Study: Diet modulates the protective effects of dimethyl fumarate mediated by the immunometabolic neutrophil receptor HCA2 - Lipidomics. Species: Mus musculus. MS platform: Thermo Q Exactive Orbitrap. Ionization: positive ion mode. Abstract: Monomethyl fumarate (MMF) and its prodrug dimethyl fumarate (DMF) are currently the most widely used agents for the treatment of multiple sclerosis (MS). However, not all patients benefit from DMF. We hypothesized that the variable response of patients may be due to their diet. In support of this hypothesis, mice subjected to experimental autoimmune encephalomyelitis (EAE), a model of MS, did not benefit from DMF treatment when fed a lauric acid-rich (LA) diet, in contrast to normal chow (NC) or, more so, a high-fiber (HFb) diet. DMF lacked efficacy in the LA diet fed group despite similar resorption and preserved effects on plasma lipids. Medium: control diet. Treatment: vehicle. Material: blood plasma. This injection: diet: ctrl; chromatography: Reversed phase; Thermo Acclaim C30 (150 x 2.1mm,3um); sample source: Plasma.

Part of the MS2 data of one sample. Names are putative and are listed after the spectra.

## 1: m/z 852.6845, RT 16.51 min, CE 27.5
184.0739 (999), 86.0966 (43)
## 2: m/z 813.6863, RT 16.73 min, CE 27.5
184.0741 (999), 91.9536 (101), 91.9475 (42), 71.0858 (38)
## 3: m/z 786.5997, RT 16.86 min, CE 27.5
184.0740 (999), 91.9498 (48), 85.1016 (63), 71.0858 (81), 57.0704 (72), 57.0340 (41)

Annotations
1 (852.6845): Lipid: PC O-42:4 (C50H94NO7P, [M+H]+).
Assigned peaks: 86.0966 C5H12N+; 184.0739 C5H15NO4P+
2 (813.6863): SM 42:2;O2, C47H93N2O6P, [M+H]+; sphingomyelin by its class-specific fragments.
Assigned peaks: 184.0741 C5H15NO4P+
3 (786.5997): [M+H]+ of PC 36:2, C44H84NO8P (rule-based lipid annotation).
Assigned peaks: 57.0340 C3H5O+; 57.0704 C4H9+; 71.0858 C5H11+; 85.1016 C6H13+; 184.0740 C5H15NO4P+
